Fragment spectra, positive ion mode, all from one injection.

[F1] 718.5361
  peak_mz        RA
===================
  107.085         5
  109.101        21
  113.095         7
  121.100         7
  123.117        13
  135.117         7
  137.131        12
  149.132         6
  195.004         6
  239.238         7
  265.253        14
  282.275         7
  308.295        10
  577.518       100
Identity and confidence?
PE 34:1, C39H76NO8P, [M+H]+; phosphatidylethanolamine by its class-specific fragments. Sum composition; the individual chains are not resolved. It comes off at 1132 s.
Annotated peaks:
- 107.085 = C8H11+
- 109.101 = C8H13+
- 113.095 = C7H13O+
- 121.100 = C9H13+
- 123.117 = C9H15+
- 135.117 = C10H15+
- 137.131 = C10H17+
- 149.132 = C11H17+
- 195.004 = C5H8O6P+
- 239.238 = C16H31O+
- 265.253 = C18H33O+
- 308.295 = C20H38NO+
- 577.518 = C37H69O4+

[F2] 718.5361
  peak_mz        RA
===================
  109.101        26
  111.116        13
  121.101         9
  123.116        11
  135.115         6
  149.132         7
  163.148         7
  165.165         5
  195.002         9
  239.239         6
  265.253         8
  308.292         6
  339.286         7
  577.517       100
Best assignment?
Lipid: PE 34:1 (C39H76NO8P, [M+H]+). It comes off at 1229 s.
Annotated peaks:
- 109.101 = C8H13+
- 111.116 = C8H15+
- 121.101 = C9H13+
- 123.116 = C9H15+
- 135.115 = C10H15+
- 149.132 = C11H17+
- 163.148 = C12H19+
- 165.165 = C12H21+
- 265.253 = C18H33O+
- 308.292 = C20H38NO+
- 577.517 = C37H69O4+

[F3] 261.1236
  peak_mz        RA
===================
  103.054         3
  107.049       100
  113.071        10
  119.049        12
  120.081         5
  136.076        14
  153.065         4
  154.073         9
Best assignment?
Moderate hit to cyclo(tyrosyl-prolyl), O=C1NC(Cc2ccc(O)cc2)C(=O)N2CCCC12; C14H16N2O3 as [M+H]+. The formula is firmer than the structure. Compound class: Organic acids and derivatives > Carboxylic acids and derivatives. It comes off at 366 s.
Annotated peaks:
- 107.049 = C7H7O+
- 113.071 = C5H9N2O+
- 119.049 = C8H7O+
- 136.076 = C8H10NO+
- 153.065 = C7H9N2O2+

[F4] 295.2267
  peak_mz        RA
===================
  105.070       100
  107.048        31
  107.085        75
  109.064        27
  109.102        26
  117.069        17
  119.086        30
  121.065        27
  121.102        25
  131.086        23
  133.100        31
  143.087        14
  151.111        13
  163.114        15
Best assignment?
Ion C18H31O3+, likely [M+H]+ of C18H30O3; structure open. It comes off at 1028 s.
Annotated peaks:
- 105.070 = C8H9+
- 107.048 = C7H7O+
- 107.085 = C8H11+
- 109.064 = C7H9O+
- 109.102 = C8H13+
- 117.069 = C9H9+
- 119.086 = C9H11+
- 121.065 = C8H9O+
- 121.102 = C9H13+
- 131.086 = C10H11+
- 133.100 = C10H13+
- 151.111 = C10H15O+

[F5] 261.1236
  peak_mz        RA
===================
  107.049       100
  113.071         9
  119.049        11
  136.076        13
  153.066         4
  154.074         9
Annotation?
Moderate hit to cyclo(tyrosyl-prolyl), C1(Cc2ccc(O)cc2)NC(=O)C2CCCN2C1=O; C14H16N2O3 as [M+H]+. The formula is firmer than the structure. Class: Organic acids and derivatives / Carboxylic acids and derivatives. It comes off at 355 s.
Annotated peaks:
- 107.049 = C7H7O+
- 113.071 = C5H9N2O+
- 119.049 = C8H7O+
- 136.076 = C8H10NO+
- 153.066 = C7H9N2O2+

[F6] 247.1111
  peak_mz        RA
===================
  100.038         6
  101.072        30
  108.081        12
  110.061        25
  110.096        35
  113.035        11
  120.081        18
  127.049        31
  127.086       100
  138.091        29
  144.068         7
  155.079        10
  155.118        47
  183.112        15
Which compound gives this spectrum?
Ion C10H19N2O3S+, likely [M+H]+ of C10H18N2O3S; structure open. Likely class: Carboxylic acids and derivatives. It comes off at 239 s.
Annotated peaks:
- 100.038 = C4H6NO2+
- 101.072 = C4H9N2O+
- 108.081 = C7H10N+
- 110.061 = C6H8NO+
- 110.096 = C7H12N+
- 113.035 = C4H5N2O2+
- 120.081 = C8H10N+
- 127.049 = C5H7N2O2+
- 127.086 = C6H11N2O+
- 138.091 = C8H12NO+
- 155.118 = C8H15N2O+
- 183.112 = C9H15N2O2+

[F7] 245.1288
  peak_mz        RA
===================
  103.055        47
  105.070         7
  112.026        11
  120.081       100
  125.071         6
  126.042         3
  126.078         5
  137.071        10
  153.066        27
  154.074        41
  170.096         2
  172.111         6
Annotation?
The ion is C14H17N2O2+. Likely class: Carboxylic acids and derivatives. It comes off at 479 s.
Annotated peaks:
- 103.055 = C8H7+
- 105.070 = C8H9+
- 120.081 = C8H10N+
- 125.071 = C6H9N2O+
- 137.071 = C7H9N2O+
- 153.066 = C7H9N2O2+
- 172.111 = C12H14N+

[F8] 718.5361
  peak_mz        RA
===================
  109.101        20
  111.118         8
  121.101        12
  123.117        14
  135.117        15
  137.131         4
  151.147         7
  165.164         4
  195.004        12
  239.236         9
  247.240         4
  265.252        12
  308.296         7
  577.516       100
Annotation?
Lipid: PE 34:1 (C39H76NO8P, [M+H]+). It comes off at 1195 s.
Annotated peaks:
- 109.101 = C8H13+
- 111.118 = C8H15+
- 121.101 = C9H13+
- 123.117 = C9H15+
- 135.117 = C10H15+
- 137.131 = C10H17+
- 151.147 = C11H19+
- 165.164 = C12H21+
- 195.004 = C5H8O6P+
- 239.236 = C16H31O+
- 265.252 = C18H33O+
- 308.296 = C20H38NO+
- 577.516 = C37H69O4+

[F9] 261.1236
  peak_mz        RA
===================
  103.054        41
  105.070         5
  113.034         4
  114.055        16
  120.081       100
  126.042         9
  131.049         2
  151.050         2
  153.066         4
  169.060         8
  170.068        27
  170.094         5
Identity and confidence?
Tentative: cyclo(Phe-4-Hyp) (C14H16N2O3, [M+H]+), N12CC(O)CC1C(=O)NC(Cc1ccccc1)C2=O, or a close isomer. Compound class: Organic acids and derivatives > Carboxylic acids and derivatives. It comes off at 424 s.
Annotated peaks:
- 103.054 = C8H7+
- 105.070 = C8H9+
- 113.034 = C4H5N2O2+
- 114.055 = C5H8NO2+
- 120.081 = C8H10N+
- 131.049 = C9H7O+
- 151.050 = C7H7N2O2+
- 153.066 = C7H9N2O2+
- 169.060 = C7H9N2O3+

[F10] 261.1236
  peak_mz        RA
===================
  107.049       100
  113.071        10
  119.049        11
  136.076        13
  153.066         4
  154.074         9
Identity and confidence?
[M+H]+ of C14H16N2O3. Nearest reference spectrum cyclo(tyrosyl-prolyl), C1(=O)C(Cc2ccc(O)cc2)NC(=O)C2CCCN12; the fit is partial, so an isomer is as likely. Belongs to Organic acids and derivatives / Carboxylic acids and derivatives. It comes off at 362 s.
Annotated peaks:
- 107.049 = C7H7O+
- 113.071 = C5H9N2O+
- 119.049 = C8H7O+
- 136.076 = C8H10NO+
- 153.066 = C7H9N2O2+

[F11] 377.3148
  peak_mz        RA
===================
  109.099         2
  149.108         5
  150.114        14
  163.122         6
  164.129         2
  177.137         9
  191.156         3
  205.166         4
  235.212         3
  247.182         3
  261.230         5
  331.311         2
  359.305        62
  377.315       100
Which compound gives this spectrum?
Ion C23H41N2O2+, likely [M+H]+ of C23H40N2O2; structure open. It comes off at 845 s.
Annotated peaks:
- 149.108 = C9H13N2+
- 163.122 = C10H15N2+
- 177.137 = C11H17N2+
- 261.230 = C17H29N2+
- 359.305 = C23H39N2O+
- 377.315 = precursor

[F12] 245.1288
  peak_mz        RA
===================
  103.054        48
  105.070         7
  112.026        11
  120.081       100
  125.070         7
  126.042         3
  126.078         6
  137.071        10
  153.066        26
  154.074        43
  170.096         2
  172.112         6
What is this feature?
The ion is C14H17N2O2+. Likely class: Carboxylic acids and derivatives. It comes off at 490 s.
Annotated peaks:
- 103.054 = C8H7+
- 105.070 = C8H9+
- 120.081 = C8H10N+
- 125.070 = C6H9N2O+
- 137.071 = C7H9N2O+
- 153.066 = C7H9N2O2+
- 172.112 = C12H14N+

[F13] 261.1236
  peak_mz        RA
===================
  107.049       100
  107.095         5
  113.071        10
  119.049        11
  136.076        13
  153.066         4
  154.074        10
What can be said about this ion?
Level 3: C14H16N2O3 | [M+H]+ | cyclo(tyrosyl-prolyl) or isomer | N12CCCC1C(=O)NC(Cc1ccc(O)cc1)C2=O. (Carboxylic acids and derivatives). It comes off at 359 s.
Annotated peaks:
- 107.049 = C7H7O+
- 113.071 = C5H9N2O+
- 119.049 = C8H7O+
- 136.076 = C8H10NO+
- 153.066 = C7H9N2O2+

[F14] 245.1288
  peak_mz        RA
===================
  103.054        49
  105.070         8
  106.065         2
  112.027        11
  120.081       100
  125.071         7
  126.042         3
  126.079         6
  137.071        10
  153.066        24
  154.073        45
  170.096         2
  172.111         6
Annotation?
The ion is C14H17N2O2+. Likely class: Carboxylic acids and derivatives. It comes off at 483 s.
Annotated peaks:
- 103.054 = C8H7+
- 105.070 = C8H9+
- 120.081 = C8H10N+
- 125.071 = C6H9N2O+
- 137.071 = C7H9N2O+
- 153.066 = C7H9N2O2+
- 172.111 = C12H14N+

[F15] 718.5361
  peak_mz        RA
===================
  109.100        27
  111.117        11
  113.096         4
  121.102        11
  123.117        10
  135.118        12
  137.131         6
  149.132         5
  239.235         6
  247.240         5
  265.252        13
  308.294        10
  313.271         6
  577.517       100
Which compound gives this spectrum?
[M+H]+ of PE 34:1, C39H76NO8P (rule-based lipid annotation). It comes off at 1001 s.
Annotated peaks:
- 109.100 = C8H13+
- 111.117 = C8H15+
- 113.096 = C7H13O+
- 121.102 = C9H13+
- 123.117 = C9H15+
- 135.118 = C10H15+
- 137.131 = C10H17+
- 149.132 = C11H17+
- 239.235 = C16H31O+
- 247.240 = C18H31+
- 265.252 = C18H33O+
- 308.294 = C20H38NO+
- 313.271 = C19H37O3+
- 577.517 = C37H69O4+

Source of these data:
Study organism: Environmental
Mass spectrometer: Agilent 6545 LC/Q-TOF
Study design: Ex vivo communities derived from human microbiome samples were incubated with a range of drugs to study microbial drug metabolism. Runs cover drug incubations in several donor communities and in GAM medium with each drug.
Run details: treatment: Flutamide; medium: GAM medium
Dataset: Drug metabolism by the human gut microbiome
